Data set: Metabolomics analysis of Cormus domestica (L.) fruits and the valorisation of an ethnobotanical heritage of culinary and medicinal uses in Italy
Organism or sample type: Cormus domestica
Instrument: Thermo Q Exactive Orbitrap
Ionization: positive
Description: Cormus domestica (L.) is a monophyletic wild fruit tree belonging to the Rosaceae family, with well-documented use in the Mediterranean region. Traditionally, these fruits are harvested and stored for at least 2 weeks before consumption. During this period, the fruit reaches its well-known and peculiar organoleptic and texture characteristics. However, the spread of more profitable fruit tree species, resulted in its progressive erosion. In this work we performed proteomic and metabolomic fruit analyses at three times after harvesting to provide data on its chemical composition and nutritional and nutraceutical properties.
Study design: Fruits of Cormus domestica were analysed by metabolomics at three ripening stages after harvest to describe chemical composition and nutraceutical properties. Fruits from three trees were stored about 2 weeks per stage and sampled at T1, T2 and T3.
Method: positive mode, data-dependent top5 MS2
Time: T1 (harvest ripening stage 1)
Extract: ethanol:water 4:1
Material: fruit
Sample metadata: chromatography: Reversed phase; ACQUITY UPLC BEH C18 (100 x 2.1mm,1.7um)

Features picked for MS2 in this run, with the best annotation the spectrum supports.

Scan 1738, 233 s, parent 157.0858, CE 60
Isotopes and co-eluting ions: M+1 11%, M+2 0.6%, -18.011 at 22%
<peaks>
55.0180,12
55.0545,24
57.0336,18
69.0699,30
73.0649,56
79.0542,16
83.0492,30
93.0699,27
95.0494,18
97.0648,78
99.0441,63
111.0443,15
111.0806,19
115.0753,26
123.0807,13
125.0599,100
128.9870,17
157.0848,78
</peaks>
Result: Fragment formulas: 125.0599 C7H9O2+, 99.0441 C5H7O2+, 97.0648 C6H9O+, 73.0649 C4H9O+. Ion formula C8H13O3+; adduct and structure open.

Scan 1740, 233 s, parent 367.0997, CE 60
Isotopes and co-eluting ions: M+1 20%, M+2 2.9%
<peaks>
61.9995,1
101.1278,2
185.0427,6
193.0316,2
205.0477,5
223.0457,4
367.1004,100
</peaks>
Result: Fragments: 223.0457 C7H11O8+, 205.0477 C9H10NaO4+, 193.0316 C4H10NaO7+, 185.0427 C6H10NaO5+. Ion C15H20NaO9+, likely [M+Na]+ of C15H20O9; structure open.

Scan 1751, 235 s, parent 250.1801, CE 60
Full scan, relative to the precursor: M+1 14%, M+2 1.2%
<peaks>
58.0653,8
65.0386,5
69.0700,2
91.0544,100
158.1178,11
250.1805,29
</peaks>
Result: Peaks explained: 158.1178 C8H16NO2+, 91.0544 C7H7+, 65.0386 C5H5+, 58.0653 C3H8N+. Ion C15H24NO2+, likely [M]+ of C15H24NO2; structure open. Class: Benzene and substituted derivatives.
Possible structures for C15H24NO2 [M]+ (probability): C[N+](C)(CCCCCC(=O)O)Cc1ccccc1 (in silico), p=0.23; other, p=0.77

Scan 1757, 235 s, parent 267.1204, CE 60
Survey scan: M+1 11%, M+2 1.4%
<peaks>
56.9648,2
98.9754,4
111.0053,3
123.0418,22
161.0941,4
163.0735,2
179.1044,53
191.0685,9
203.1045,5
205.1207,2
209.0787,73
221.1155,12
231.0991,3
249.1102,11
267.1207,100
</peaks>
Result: Main product ions: 249.1102 C12H18NaO4+, 221.1155 C11H18NaO3+, 209.0787 C9H14NaO4+, 191.0685 C9H12NaO3+, 179.1044 C9H16NaO2+, 123.0418 C5H8NaO2+. Ion C12H20NaO5+, likely [M+Na]+ of C12H20O5; structure open.

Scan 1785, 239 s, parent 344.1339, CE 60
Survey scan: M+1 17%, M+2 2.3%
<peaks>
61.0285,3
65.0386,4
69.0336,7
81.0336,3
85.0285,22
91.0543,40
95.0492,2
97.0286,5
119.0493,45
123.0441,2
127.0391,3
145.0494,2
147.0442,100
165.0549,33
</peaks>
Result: Assigned ions: 165.0549 C9H9O3+, 147.0442 C9H7O2+, 119.0493 C8H7O+, 91.0543 C7H7+, 85.0285 C4H5O2+, 69.0336 C4H5O+. Ion C15H22NO8+, likely [M+NH4]+ of C15H18O8; structure open. Class: Organooxygen compounds.

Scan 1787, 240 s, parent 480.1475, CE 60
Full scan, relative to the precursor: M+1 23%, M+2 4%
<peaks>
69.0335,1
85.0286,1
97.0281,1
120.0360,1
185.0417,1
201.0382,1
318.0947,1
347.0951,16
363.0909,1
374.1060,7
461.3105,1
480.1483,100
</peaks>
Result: Fragments: 374.1060 C13H21NNaO10+, 347.0951 C12H20NaO10+, 85.0286 C4H5O2+. amygdalin, C20H27NO11, [M+Na]+, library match (level 2). SMILES N#CC(OC1OC(COC2OC(CO)C(O)C(O)C2O)C(O)C(O)C1O)c1ccccc1 Isomers are not excluded. (Organic oxygen compounds / Organooxygen compounds)

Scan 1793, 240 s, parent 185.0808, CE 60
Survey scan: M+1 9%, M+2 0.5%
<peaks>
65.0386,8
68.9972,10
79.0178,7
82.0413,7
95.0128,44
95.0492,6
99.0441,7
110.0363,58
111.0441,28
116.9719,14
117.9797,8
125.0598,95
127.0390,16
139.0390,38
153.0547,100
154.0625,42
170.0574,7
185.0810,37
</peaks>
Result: Fragment formulas: 153.0547 C8H9O3+, 125.0598 C7H9O2+. Ion C9H13O4+, likely [M+H]+ of C9H12O4; structure open. Class: Phenols.
Possible structures for C9H12O4 [M+H]+ (probability): 3,4,5-Trimethoxyphenol, COc1cc(O)cc(OC)c1OC, p=0.37; 2,4,5-trimethoxyphenol, COc1cc(OC)c(OC)cc1O, p=0.06; 2,3,5-trimethoxyphenol, COc1cc(O)c(OC)c(OC)c1, p=0.06; other, p=0.51

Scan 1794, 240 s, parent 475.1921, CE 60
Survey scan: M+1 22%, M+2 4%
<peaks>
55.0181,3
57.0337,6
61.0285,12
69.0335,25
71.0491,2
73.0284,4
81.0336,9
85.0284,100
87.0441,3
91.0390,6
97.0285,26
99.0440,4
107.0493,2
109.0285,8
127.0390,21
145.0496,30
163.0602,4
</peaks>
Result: Fragment formulas: 145.0496 C6H9O4+, 97.0285 C5H5O2+, 85.0284 C4H5O2+, 69.0335 C4H5O+. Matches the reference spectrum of amygdalin. Formula C20H27NO11, ion [M+NH4]+, structure N#CC(OC1OC(COC2OC(CO)C(O)C(O)C2O)C(O)C(O)C1O)c1ccccc1. Regioisomers cannot be ruled out by MS2. (Organic oxygen compounds > Organooxygen compounds)

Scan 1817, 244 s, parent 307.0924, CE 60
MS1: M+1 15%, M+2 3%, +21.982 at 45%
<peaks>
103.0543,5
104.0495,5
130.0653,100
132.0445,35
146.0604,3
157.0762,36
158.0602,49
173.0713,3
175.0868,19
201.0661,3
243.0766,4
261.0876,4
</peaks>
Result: Main product ions: 158.0602 C10H8NO+, 130.0653 C9H8N+. Ion C14H15N2O6+, likely [M+H]+ of C14H14N2O6; structure open.

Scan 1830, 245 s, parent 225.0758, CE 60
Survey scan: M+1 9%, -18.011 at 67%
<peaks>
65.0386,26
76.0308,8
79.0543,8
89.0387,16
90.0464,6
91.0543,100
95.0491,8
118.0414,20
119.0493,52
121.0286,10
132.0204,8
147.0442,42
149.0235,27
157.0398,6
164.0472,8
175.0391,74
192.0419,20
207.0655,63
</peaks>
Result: Marker ions: 91.0543 benzyl/tropylium. Level 2: Sinapic acid | C11H12O5 | [M+H]+ | COc1cc(C=CC(=O)O)cc(OC)c1O. (Phenylpropanoids and polyketides / Cinnamic acids and derivatives)

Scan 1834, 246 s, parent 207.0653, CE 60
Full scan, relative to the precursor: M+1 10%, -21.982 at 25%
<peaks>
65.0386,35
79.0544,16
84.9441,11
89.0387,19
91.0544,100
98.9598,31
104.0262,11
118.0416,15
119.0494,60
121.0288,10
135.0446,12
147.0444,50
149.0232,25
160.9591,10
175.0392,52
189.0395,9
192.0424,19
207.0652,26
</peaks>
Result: Fragments: 175.0392 C10H7O3+, 119.0494 C8H7O+, 91.0544 C7H7+. Ion formula C11H11O4+; adduct and structure open. Class: Cinnamic acids and derivatives. Possibly an in-source product of 1830.

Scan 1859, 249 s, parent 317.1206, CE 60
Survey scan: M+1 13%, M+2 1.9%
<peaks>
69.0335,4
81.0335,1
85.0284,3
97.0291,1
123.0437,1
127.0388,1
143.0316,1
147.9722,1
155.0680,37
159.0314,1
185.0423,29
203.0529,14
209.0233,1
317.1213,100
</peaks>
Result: Assigned ions: 203.0529 C6H12NaO6+, 185.0423 C6H10NaO5+, 155.0680 C6H12NaO3+, 85.0284 C4H5O2+, 69.0335 C4H5O+. Ion C12H22NaO8+, likely [M+Na]+ of C12H22O8; structure open.

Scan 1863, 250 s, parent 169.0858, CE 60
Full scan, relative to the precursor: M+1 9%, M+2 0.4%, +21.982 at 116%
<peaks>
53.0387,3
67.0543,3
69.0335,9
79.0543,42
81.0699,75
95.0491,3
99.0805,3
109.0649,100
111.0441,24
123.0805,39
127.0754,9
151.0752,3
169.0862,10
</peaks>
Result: Main product ions: 123.0805 C8H11O+, 109.0649 C7H9O+, 81.0699 C6H9+, 79.0543 C6H7+. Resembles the [M+H]+ spectrum of Terrein (CCCC1CC(=O)C(=O)C1=O, m/z 155.0703); the precursor differs by +CH2. 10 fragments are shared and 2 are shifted. That gives C9H12O3 ([M+H]+). The formula is firmer than the structure.

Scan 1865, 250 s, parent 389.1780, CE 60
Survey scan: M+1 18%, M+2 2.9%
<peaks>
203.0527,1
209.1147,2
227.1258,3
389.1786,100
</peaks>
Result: Fragment formulas: 227.1258 C10H20NaO4+, 209.1147 C10H18NaO3+, 203.0527 C6H12NaO6+. Ion C16H30NaO9+, likely [M+Na]+ of C16H30O9; structure open.

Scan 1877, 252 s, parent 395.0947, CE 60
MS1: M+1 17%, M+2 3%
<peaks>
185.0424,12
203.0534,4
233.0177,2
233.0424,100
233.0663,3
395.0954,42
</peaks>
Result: Peaks explained: 233.0424 C10H10NaO5+, 185.0424 C6H10NaO5+. Ion C16H20NaO10+, likely [M+Na]+ of C16H20O10; structure open.

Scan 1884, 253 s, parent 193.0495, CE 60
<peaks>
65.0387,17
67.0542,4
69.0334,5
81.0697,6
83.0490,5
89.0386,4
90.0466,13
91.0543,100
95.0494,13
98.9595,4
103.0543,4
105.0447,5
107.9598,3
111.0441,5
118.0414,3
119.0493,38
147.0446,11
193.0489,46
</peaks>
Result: Main product ions: 119.0493 C8H7O+, 91.0543 C7H7+. Ion C10H9O4+, likely [M+H]+ of C10H8O4; structure open.

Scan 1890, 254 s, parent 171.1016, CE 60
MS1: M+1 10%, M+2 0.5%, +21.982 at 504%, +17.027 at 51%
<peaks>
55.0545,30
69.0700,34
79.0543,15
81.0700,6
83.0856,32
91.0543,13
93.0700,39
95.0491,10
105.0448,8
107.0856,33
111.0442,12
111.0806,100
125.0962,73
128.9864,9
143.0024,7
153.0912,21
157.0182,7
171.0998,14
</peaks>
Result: Main product ions: 125.0962 C8H13O+, 111.0806 C7H11O+. Level 3: related to the [M+H]+ ion of 6-[(2Z)-pent-2-en-1-yl]oxan-2-one, CCC=CCC1CCCC(=O)O1, with +O -CH2 (+1.9793 Da). 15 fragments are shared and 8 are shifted. Formula C9H14O3, [M+H]+. Treat the relationship as a lead only.

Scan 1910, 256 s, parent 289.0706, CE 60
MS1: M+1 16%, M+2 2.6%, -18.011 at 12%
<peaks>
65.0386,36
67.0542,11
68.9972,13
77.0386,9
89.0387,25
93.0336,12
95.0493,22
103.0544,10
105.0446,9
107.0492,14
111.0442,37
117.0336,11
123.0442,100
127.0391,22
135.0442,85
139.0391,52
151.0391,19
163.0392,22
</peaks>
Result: Fragments: 139.0391 C7H7O3+, 135.0442 C8H7O2+, 123.0442 C7H7O2+, 111.0442 C6H7O2+. Ion C15H13O6+, likely [M+H]+ of C15H12O6; structure open.
Possible structures for C15H12O6 [M+H]+ (probability): 2-(3,4-dihydroxyphenyl)-2H-chromene-3,5,7-triol, OC1=Cc2c(O)cc(O)cc2OC1c1ccc(O)c(O)c1, p=0.11; O=C1Oc2cc(O)cc(O)c2CC1c1ccc(O)cc1O, p=0.03; 2-(2,6-dihydroxyphenyl)-5,7-dihydroxy-4H-chromen-3-one, O=C1Cc2c(O)cc(O)cc2OC1c1c(O)cccc1O, p=0.03; other, p=0.83

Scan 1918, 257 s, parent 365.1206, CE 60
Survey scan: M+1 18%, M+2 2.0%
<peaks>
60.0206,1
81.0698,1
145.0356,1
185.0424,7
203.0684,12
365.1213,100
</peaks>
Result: Peaks explained: 203.0684 C10H12NaO3+, 185.0424 C6H10NaO5+, 81.0698 C6H9+. Ion formula C16H22NaO8+; adduct and structure open.

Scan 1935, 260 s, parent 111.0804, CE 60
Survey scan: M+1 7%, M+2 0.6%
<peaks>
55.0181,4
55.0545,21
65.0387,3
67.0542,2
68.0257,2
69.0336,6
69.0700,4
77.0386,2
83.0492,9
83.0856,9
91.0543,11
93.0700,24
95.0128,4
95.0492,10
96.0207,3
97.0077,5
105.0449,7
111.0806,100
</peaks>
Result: Fragments: 93.0700 C7H9+, 55.0545 C4H7+. Ion formula C7H11O+; adduct and structure open. May be an in-source fragment.

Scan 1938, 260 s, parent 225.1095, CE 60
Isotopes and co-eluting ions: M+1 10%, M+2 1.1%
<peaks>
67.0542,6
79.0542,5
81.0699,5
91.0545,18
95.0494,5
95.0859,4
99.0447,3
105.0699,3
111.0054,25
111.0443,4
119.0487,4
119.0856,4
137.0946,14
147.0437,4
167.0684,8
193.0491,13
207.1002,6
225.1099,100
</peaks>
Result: Assigned ions: 137.0946 C7H14NaO+, 111.0054 C3H4NaO3+, 91.0545 C7H7+. Ion C10H18NaO4+, likely [M+Na]+ of C10H18O4; structure open.

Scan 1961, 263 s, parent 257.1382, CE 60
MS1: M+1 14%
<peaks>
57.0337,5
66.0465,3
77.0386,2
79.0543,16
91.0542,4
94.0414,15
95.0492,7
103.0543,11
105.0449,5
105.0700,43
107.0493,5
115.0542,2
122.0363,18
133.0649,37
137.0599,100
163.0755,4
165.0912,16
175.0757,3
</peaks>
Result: Peaks explained: 137.0599 C8H9O2+, 133.0649 C9H9O+, 105.0700 C8H9+. Ion C13H21O5+, likely [M+H]+ of C13H20O5; structure open.
Possible structures for C13H20O5 [M+H]+ (probability): 2-[4-(3-Hydroxypropyl)-2-methoxyphenoxy]-1,3-propanediol, COc1cc(CCCO)ccc1OC(CO)CO, p=0.50; other, p=0.50

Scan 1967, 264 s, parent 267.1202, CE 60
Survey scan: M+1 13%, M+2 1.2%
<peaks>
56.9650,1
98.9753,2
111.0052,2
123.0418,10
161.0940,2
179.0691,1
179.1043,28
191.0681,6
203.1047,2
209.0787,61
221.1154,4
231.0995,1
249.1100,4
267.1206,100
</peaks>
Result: Fragments: 249.1100 C12H18NaO4+, 221.1154 C11H18NaO3+, 209.0787 C9H14NaO4+, 191.0681 C9H12NaO3+, 179.1043 C9H16NaO2+, 123.0418 C5H8NaO2+. Ion C12H20NaO5+, likely [M+Na]+ of C12H20O5; structure open.

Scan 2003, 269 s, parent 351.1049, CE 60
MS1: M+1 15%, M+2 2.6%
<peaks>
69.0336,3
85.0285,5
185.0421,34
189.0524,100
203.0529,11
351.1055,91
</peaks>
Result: Fragment formulas: 189.0524 C9H10NaO3+, 185.0421 C6H10NaO5+. Ion C15H20NaO8+, likely [M+Na]+ of C15H20O8; structure open.

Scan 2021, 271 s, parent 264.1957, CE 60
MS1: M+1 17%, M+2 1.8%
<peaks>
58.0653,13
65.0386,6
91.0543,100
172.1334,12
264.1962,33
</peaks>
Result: Assigned ions: 172.1334 C9H18NO2+, 91.0543 C7H7+, 58.0653 C3H8N+. Ion C16H26NO2+, likely [M]+ of C16H26NO2; structure open. Class: Benzene and substituted derivatives.
Possible structures for C16H26NO2 [M]+ (probability): C[N+](C)(CCCCCCC(=O)O)Cc1ccccc1 (in silico), p=0.18; other, p=0.82

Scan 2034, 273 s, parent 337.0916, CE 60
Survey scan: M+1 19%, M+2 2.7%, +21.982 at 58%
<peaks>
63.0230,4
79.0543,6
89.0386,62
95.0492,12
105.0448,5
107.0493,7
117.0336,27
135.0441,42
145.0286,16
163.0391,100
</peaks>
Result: Peaks explained: 163.0391 C9H7O3+, 145.0286 C9H5O2+, 135.0441 C8H7O2+, 117.0336 C8H5O+, 95.0492 C6H7O+, 89.0386 C7H5+. Ion formula C16H17O8+; adduct and structure open. Class: Cinnamic acids and derivatives.

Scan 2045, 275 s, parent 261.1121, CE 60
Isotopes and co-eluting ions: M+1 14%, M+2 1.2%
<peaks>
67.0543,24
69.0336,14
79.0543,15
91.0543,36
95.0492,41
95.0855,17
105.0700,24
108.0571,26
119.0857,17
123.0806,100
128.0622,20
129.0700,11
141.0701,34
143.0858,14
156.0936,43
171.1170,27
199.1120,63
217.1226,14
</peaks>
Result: Assigned ions: 199.1120 C14H15O+, 171.1170 C13H15+, 141.0701 C11H9+, 123.0806 C8H11O+, 95.0492 C6H7O+, 91.0543 C7H7+. Ion formula C15H17O4+; adduct and structure open.

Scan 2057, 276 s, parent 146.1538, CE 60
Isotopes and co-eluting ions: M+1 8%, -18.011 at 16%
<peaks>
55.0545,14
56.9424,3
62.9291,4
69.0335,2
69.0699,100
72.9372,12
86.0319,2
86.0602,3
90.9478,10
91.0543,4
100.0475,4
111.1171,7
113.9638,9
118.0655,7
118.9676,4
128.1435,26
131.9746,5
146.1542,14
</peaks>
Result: Fragment formulas: 128.1435 C8H18N+, 111.1171 C8H15+, 69.0699 C5H9+, 55.0545 C4H7+. Ion C8H20NO+, likely [M+H]+ of C8H19NO; structure open.
Possible structures for C8H19NO [M+H]+ (probability): heptaminol, CC(N)CCCC(C)(C)O, p=0.35; 8-aminooctan-2-ol, CC(O)CCCCCCN, p=0.21; 8-aminooctan-3-ol, CCC(O)CCCCCN, p=0.14; 4-aminooctan-2-ol, CCCCC(N)CC(C)O, p=0.03; 1-aminooctan-4-ol, CCCCC(O)CCCN, p=0.03; other, p=0.24

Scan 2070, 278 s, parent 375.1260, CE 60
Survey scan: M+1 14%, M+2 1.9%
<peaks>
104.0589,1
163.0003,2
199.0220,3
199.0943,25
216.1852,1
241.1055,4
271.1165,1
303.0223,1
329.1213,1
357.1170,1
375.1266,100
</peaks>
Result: Main product ions: 329.1213 C13H22NaO8+, 241.1055 C10H18NaO5+, 199.0943 C8H16NaO4+, 199.0220 C6H8NaO6+. Ion C14H24NaO10+, likely [M+Na]+ of C14H24O10; structure open.
